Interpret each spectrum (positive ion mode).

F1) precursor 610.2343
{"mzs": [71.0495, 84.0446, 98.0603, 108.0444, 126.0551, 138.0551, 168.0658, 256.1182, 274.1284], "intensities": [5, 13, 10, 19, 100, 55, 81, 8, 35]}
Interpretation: Ion formula C25H40NO16+; adduct and structure open. tR 2.6 min.
Peak formulas, by exact mass: 274.1284 = C12H20NO6+; 256.1182 = C12H18NO5+; 168.0658 = C8H10NO3+; 138.0551 = C7H8NO2+; 126.0551 = C6H8NO2+; 108.0444 = C6H6NO+; 98.0603 = C5H8NO+; 84.0446 = C4H6NO+; 71.0495 = C4H7O+

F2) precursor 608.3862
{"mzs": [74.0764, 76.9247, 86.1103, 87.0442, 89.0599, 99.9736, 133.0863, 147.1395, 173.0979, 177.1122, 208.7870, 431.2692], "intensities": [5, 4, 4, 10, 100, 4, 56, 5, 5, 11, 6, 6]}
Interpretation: Best structure, with high confidence: HO-PEG13-OH, OCCOCCOCCOCCOCCOCCOCCOCCOCCOCCOCCOCCOCCO (C26H54O14, [M+NH4]+). Likely class: Organooxygen compounds. tR 3.1 min.
Ranked candidates for C26H54O14 [M+NH4]+: HO-PEG13-OH, OCCOCCOCCOCCOCCOCCOCCOCCOCCOCCOCCOCCOCCO: 0.95; none of these: 0.05
Peak formulas, by exact mass: 177.1122 = C8H17O4+ (*CCOCCOCCOCCO); 133.0863 = C6H13O3+ (*CCOCCOCCO); 89.0599 = C4H9O2+ (*CCOCCO); 87.0442 = C4H7O2+

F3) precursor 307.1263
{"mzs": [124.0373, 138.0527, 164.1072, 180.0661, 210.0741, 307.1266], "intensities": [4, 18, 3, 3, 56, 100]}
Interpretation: Likely formula C13H20N2O5 ([M+Na]+, ion C13H20N2NaO5+). tR 2.4 min.
Peak formulas, by exact mass: 307.1266 = C13H20N2NaO5+ (precursor); 210.0741 = C8H13NNaO4+ loss of C5H7NO; 180.0661 = C9H10NO3+ loss of C4H10NNaO2; 164.1072 = C10H14NO+ loss of C3H6NNaO4; 138.0527 = C5H9NNaO2+ loss of C8H11NO3; 124.0373 = C4H7NNaO2+ loss of C9H13NO3

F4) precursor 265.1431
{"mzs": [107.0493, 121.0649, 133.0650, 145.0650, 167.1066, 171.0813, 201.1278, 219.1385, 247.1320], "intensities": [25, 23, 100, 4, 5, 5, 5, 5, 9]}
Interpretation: Ion formula C15H21O4+; adduct and structure open. tR 3.4 min.
Peak formulas, by exact mass: 219.1385 = C14H19O2+ loss of CH2O2; 201.1278 = C14H17O+ loss of CH2O2 + H2O; 171.0813 = C12H11O+ loss of C3H10O3; 167.1066 = C10H15O2+ loss of C5H6O2; 145.0650 = C10H9O+ loss of C5H12O3; 133.0650 = C9H9O+ loss of C6H12O3; 121.0649 = C8H9O+ loss of C7H12O3; 107.0493 = C7H7O+ loss of C8H14O3

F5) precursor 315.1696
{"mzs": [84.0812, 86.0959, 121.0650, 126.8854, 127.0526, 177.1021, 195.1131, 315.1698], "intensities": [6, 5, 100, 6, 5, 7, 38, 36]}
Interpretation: Ion formula C18H23N2O3+; adduct and structure open. tR 2.1 min.
Peak formulas, by exact mass: 315.1698 = C18H23N2O3+ (precursor); 195.1131 = C10H15N2O2+ loss of C8H8O; 177.1021 = C10H13N2O+ loss of C8H10O2; 121.0650 = C8H9O+ loss of C10H14N2O2; 86.0959 = C5H12N+; 84.0812 = C5H10N+

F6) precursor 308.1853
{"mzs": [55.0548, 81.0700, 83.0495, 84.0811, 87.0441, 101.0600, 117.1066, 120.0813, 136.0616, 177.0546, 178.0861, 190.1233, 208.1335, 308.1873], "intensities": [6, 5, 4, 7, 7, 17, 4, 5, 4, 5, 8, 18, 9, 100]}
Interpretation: Best ion formula, uncertain: C17H26NO4+. tR 2.6 min.
Peak formulas, by exact mass: 308.1873 = C17H26NO4+ (precursor); 208.1335 = C12H18NO2+ loss of C5H8O2; 190.1233 = C12H16NO+ loss of C5H10O3; 178.0861 = C10H12NO2+ loss of C7H14O2; 177.0546 = C10H9O3+ loss of C7H17NO; 136.0616 = C4H10NO4+ loss of C13H16; 120.0813 = C8H10N+ loss of C9H16O4; 101.0600 = C5H9O2+; 87.0441 = C4H7O2+; 84.0811 = C5H10N+; 83.0495 = C5H7O+; 81.0700 = C6H9+; 55.0548 = C4H7+

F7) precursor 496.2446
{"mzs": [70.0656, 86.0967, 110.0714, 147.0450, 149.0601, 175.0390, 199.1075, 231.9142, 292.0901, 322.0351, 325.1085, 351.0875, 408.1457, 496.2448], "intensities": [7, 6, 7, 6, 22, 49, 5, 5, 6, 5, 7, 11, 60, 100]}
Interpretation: Likely formula C27H33N3O6 ([M+H]+, ion C27H34N3O6+). tR 2.8 min.
Ranked candidates for C27H33N3O6 [M+H]+: COc1c2ccc(c1OC)Oc1cc(ccc1O)C=CC(=O)NCCCNCCCCNC(=O)C=C2: 0.09; COc1ccc2cc1Oc1cc(cc(OC)c1O)C=CC(=O)NCCCCNCCCNC(=O)C=C2: 0.06; COc1cc2ccc1Oc1cc(cc(OC)c1O)C=CC(=O)NCCCCNCCCNC(=O)C=C2 (in silico): 0.04; COc1cc2ccc1Oc1cc(cc(OC)c1O)C=CC(=O)NCCCNCCCCNC(=O)C=C2 (in silico): 0.03; none of these: 0.78
Peak formulas, by exact mass: 496.2448 = C27H34N3O6+ (precursor); 408.1457 = C23H22NO6+ loss of C4H12N2; 351.0875 = C20H15O6+ loss of C7H19N3; 325.1085 = C19H17O5+ loss of C8H17N3O; 199.1075 = C9H15N2O3+; 175.0390 = C10H7O3+; 149.0601 = C9H9O2+; 147.0450 = C9H7O2+; 110.0714 = C5H8N3+; 86.0967 = C5H12N+; 70.0656 = C4H8N+

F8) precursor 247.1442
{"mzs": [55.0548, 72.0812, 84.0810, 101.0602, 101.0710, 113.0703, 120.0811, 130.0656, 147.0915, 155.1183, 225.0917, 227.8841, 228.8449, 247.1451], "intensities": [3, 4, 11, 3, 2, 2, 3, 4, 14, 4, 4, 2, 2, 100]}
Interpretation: Ion formula C14H19N2O2+; adduct and structure open. tR 2.4 min.
Peak formulas, by exact mass: 247.1451 = C14H19N2O2+ (precursor); 155.1183 = C8H15N2O+ loss of C6H4O; 147.0915 = C9H11N2+ loss of C5H8O2; 130.0656 = C9H8N+ loss of C5H11NO2; 120.0811 = C8H10N+ loss of C6H9NO2; 113.0703 = C5H9N2O+ loss of C9H10O; 101.0710 = C4H9N2O+ loss of C10H10O; 101.0602 = C5H9O2+ loss of C9H10N2; 84.0810 = C5H10N+ loss of C9H9NO2; 72.0812 = C4H10N+ loss of C10H9NO2; 55.0548 = C4H7+ loss of C10H12N2O2

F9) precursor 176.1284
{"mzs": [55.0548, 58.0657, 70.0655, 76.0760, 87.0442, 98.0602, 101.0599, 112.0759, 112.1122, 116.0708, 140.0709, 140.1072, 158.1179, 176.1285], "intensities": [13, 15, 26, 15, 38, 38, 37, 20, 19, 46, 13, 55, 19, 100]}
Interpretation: Likely formula C8H17NO3 ([M+H]+, ion C8H18NO3+). tR 0.3 min.
Peak formulas, by exact mass: 176.1285 = C8H18NO3+ (precursor); 158.1179 = C8H16NO2+ loss of H2O; 140.1072 = C8H14NO+ loss of 2 H2O; 116.0708 = C5H10NO2+ loss of C3H8O; 112.1122 = C7H14N+ loss of CH2O2 + H2O; 112.0759 = C6H10NO+ loss of C2H8O2; 101.0599 = C5H9O2+ loss of C3H9NO; 98.0602 = C5H8NO+ loss of C3H10O2; 87.0442 = C4H7O2+ loss of C4H11NO; 76.0760 = C3H10NO+ loss of C5H8O2; 70.0655 = C4H8N+ loss of C4H10O3; 58.0657 = C3H8N+ loss of C5H10O3; 55.0548 = C4H7+ loss of C4H11NO3

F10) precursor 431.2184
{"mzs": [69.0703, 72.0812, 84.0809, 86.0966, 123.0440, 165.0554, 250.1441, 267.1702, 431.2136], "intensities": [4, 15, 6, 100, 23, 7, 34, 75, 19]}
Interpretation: Likely formula C23H30N2O6 ([M+H]+, ion C23H31N2O6+). Likely class: Phenols. tR 3.0 min.
Ranked candidates for C23H30N2O6 [M+H]+: O=C(CCc1ccc(O)c(O)c1)NCCCCCNC(=O)CCc1ccc(O)c(O)c1 (in silico): 0.20; none of these: 0.80
Peak formulas, by exact mass: 431.2136 = C23H31N2O6+ (precursor); 267.1702 = C14H23N2O3+ loss of C9H8O3; 250.1441 = C14H20NO3+ loss of C9H11NO3; 165.0554 = C9H9O3+; 123.0440 = C7H7O2+; 86.0966 = C5H12N+; 84.0809 = C5H10N+; 72.0812 = C4H10N+; 69.0703 = C5H9+

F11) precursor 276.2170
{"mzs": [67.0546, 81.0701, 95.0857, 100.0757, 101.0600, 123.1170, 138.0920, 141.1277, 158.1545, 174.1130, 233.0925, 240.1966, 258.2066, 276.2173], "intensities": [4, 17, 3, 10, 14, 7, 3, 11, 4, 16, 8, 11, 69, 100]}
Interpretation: Likely formula C14H29NO4 ([M+H]+, ion C14H30NO4+). tR 2.7 min.
Peak formulas, by exact mass: 276.2173 = C14H30NO4+ (precursor); 258.2066 = C14H28NO3+ loss of H2O; 240.1966 = C14H26NO2+ loss of 2 H2O; 174.1130 = C8H16NO3+ loss of C6H14O; 158.1545 = C9H20NO+ loss of C5H10O3; 141.1277 = C9H17O+ loss of C5H13NO3; 138.0920 = C8H12NO+ loss of C6H18O3; 123.1170 = C9H15+ loss of C5H15NO4; 101.0600 = C5H9O2+ loss of C9H21NO2; 100.0757 = C5H10NO+ loss of C9H20O3; 95.0857 = C7H11+ loss of C7H19NO4; 81.0701 = C6H9+ loss of C8H21NO4; 67.0546 = C5H7+

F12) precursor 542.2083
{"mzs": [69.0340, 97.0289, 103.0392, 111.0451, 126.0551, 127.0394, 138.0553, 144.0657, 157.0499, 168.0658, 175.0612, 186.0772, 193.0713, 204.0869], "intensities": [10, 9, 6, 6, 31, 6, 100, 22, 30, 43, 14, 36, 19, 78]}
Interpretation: Ion formula C21H36NO15+; adduct and structure open. Likely class: Organooxygen compounds. tR 1.9 min.
Peak formulas, by exact mass: 204.0869 = C8H14NO5+; 193.0713 = C7H13O6+; 186.0772 = C8H12NO4+; 175.0612 = C7H11O5+; 168.0658 = C8H10NO3+; 157.0499 = C7H9O4+; 144.0657 = C6H10NO3+; 138.0553 = C7H8NO2+; 127.0394 = C6H7O3+; 126.0551 = C6H8NO2+; 111.0451 = C6H7O2+; 103.0392 = C4H7O3+; 97.0289 = C5H5O2+; 69.0340 = C4H5O+

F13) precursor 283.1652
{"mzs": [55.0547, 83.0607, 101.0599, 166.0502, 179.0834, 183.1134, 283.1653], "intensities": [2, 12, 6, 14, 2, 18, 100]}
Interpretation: Best ion formula, uncertain: C14H23N2O4+. tR 1.0 min.
Ranked candidates for C14H23N2O4 [M]+: Cc1n(CCCCC(=O)O)cc[n+]1CCCCC(=O)O (in silico): 0.16; none of these: 0.84
Peak formulas, by exact mass: 283.1653 = C14H23N2O4+ (precursor); 183.1134 = C9H15N2O2+ loss of C5H8O2; 166.0502 = C8H8NO3+ loss of C6H15NO; 101.0599 = C5H9O2+ loss of C9H14N2O2; 83.0607 = C4H7N2+; 55.0547 = C4H7+

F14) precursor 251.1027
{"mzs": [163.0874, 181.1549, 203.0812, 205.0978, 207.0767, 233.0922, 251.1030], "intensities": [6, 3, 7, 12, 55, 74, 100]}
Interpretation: Ion formula C12H15N2O4+; adduct and structure open. tR 1.6 min.
Peak formulas, by exact mass: 251.1030 = C12H15N2O4+ (precursor); 233.0922 = C12H13N2O3+ loss of H2O; 207.0767 = C10H11N2O3+ loss of C2H4O; 205.0978 = C11H13N2O2+ loss of CH2O2; 203.0812 = C11H11N2O2+ loss of CH4O2; 163.0874 = C9H11N2O+ loss of C3H4O3

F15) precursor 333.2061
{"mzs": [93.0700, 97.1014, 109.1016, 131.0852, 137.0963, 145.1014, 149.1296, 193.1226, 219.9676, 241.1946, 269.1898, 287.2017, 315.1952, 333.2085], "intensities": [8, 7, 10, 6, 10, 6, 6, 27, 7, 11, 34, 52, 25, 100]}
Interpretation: Likely formula C20H28O4 ([M+H]+, ion C20H29O4+). Likely class: Prenol lipids. tR 3.2 min.
Ranked candidates for C20H28O4 [M+H]+: Marrubiin, CC1CC2OC(=O)C3(C)CCCC(C)(C23)C1(O)CCc1ccoc1: 0.44; pinusolidic acid, C=C1CCC2C(C)(C(=O)O)CCCC2(C)C1CCC1=CCOC1=O: 0.13; Gibberellin A12, C=C1CC23CC1CCC2C1(C)CCCC(C)(C(=O)O)C1C3C(=O)O: 0.06; C=C1C(=O)C23CCC4C(C)(C(=O)O)CCCC4(C)C2CCC1(O)C3: 0.06; CC1CCC2C3(C)CCCC2(OC3=O)C1(C)CCC1=CC(=O)OC1: 0.05; none of these: 0.26
Peak formulas, by exact mass: 333.2085 = C20H29O4+ (precursor); 315.1952 = C20H27O3+ loss of H2O; 287.2017 = C19H27O2+ loss of CH2O2; 269.1898 = C19H25O+ loss of CH2O2 + H2O; 241.1946 = C18H25+ loss of C2H4O4; 193.1226 = C12H17O2+ loss of C8H12O2; 145.1014 = C11H13+ loss of C9H16O4; 137.0963 = C9H13O+ loss of C11H16O3; 131.0852 = C10H11+; 109.1016 = C8H13+; 97.1014 = C7H13+; 93.0700 = C7H9+

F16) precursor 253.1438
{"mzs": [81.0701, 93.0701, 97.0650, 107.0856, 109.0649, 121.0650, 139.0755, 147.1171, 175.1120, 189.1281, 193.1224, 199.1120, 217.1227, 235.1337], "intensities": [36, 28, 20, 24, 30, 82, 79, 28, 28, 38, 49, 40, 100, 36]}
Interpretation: Ion formula C14H21O4+; adduct and structure open. tR 3.2 min.
Peak formulas, by exact mass: 235.1337 = C14H19O3+ loss of H2O; 217.1227 = C14H17O2+ loss of 2 H2O; 199.1120 = C14H15O+ loss of 3 H2O; 193.1224 = C12H17O2+ loss of C2H4O2; 189.1281 = C13H17O+ loss of CH2O2 + H2O; 175.1120 = C12H15O+ loss of C2H6O3; 147.1171 = C11H15+ loss of C3H6O4; 139.0755 = C8H11O2+ loss of C6H10O2; 121.0650 = C8H9O+ loss of C6H12O3; 109.0649 = C7H9O+ loss of C7H12O3; 107.0856 = C8H11+ loss of C6H10O4; 97.0650 = C6H9O+ loss of C8H12O3; 93.0701 = C7H9+ loss of C7H12O4; 81.0701 = C6H9+ loss of C8H12O4

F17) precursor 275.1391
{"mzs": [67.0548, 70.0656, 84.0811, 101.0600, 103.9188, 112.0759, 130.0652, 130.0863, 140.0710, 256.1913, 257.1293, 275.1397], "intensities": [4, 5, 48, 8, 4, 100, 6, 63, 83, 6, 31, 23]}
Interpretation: Likely formula C15H18N2O3 ([M+H]+, ion C15H19N2O3+). tR 2.5 min.
Ranked candidates for C15H18N2O3 [M+H]+: O=C(O)CCCCNCC(=O)c1c[nH]c2ccccc12 (in silico): 0.10; none of these: 0.90
Peak formulas, by exact mass: 275.1397 = C15H19N2O3+ (precursor); 257.1293 = C15H17N2O2+ loss of H2O; 140.0710 = C7H10NO2+ loss of C8H9NO; 130.0863 = C6H12NO2+ loss of C9H7NO; 130.0652 = C9H8N+ loss of C6H11NO3; 112.0759 = C6H10NO+ loss of C9H9NO2; 101.0600 = C5H9O2+ loss of C10H10N2O; 84.0811 = C5H10N+ loss of C10H9NO3; 70.0656 = C4H8N+; 67.0548 = C5H7+

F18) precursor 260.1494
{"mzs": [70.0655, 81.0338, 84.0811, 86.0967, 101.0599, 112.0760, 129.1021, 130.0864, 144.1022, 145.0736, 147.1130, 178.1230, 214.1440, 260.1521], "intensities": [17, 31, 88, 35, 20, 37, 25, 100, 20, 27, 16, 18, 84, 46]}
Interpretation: Best ion formula, uncertain: C12H22NO5+. tR 0.5 min.
Peak formulas, by exact mass: 260.1521 = C12H22NO5+ (precursor); 214.1440 = C11H20NO3+ loss of CH2O2; 178.1230 = C11H16NO+ loss of CH6O4; 144.1022 = C7H14NO2+ loss of C5H8O3; 130.0864 = C6H12NO2+ loss of C6H10O3; 112.0760 = C6H10NO+ loss of C6H12O4; 101.0599 = C5H9O2+ loss of C7H13NO3; 86.0967 = C5H12N+ loss of C7H10O5; 84.0811 = C5H10N+ loss of C7H12O5; 81.0338 = C5H5O+ loss of C7H17NO4; 70.0655 = C4H8N+ loss of C8H14O5

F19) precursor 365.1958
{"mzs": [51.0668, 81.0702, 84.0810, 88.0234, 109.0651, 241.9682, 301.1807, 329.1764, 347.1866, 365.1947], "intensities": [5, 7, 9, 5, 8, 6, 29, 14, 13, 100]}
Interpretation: Level 4: C20H28O6 | [M+H]+. tR 3.1 min.
Peak formulas, by exact mass: 365.1947 = C20H29O6+ (precursor); 347.1866 = C20H27O5+ loss of H2O; 329.1764 = C20H25O4+ loss of 2 H2O; 301.1807 = C19H25O3+ loss of CH2O2 + H2O; 109.0651 = C7H9O+; 81.0702 = C6H9+

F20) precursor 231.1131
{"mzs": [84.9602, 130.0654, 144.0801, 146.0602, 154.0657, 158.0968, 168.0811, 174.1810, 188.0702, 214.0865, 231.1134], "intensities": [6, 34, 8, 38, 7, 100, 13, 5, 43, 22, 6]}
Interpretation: Tetrahydroharman-3-carboxylic acid, C13H14N2O2, [M+H]+, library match (level 2). SMILES CC1NC(C(=O)O)Cc2c1[nH]c1ccccc21. Belongs to Alkaloids and derivatives / Harmala alkaloids. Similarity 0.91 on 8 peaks. tR 1.9 min.
Peak formulas, by exact mass: 231.1134 = C13H15N2O2+ (precursor); 214.0865 = C13H12NO2+ loss of NH3; 188.0702 = C11H10NO2+ loss of C2H5N; 168.0811 = C12H10N+ loss of CH5NO2; 158.0968 = C11H12N+ loss of C2H3NO2; 154.0657 = C11H8N+ loss of C2H7NO2; 146.0602 = C9H8NO+ loss of C4H7NO; 144.0801 = C10H10N+ loss of C3H5NO2; 130.0654 = C9H8N+ indolylmethyl (quinolinium)

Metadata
Source: Mus musculus
Instrument: Q Exactive
Preparation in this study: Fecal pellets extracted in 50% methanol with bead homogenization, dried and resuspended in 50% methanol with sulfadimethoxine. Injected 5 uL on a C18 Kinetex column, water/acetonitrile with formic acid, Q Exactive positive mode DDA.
Run details: time: day 62; method: C18 reverse phase, positive mode, Q Exactive; setting: chronic disruption of rhythms; strain: C57BL/6N; material: feces; social defeat: SHC; latitude and longitude as deposited: 40.10 N, 107.25 W; treatment: heat-killed Mycobacterium vaccae immunization (vs vehicle)
Data set: ONR Primary - Stool
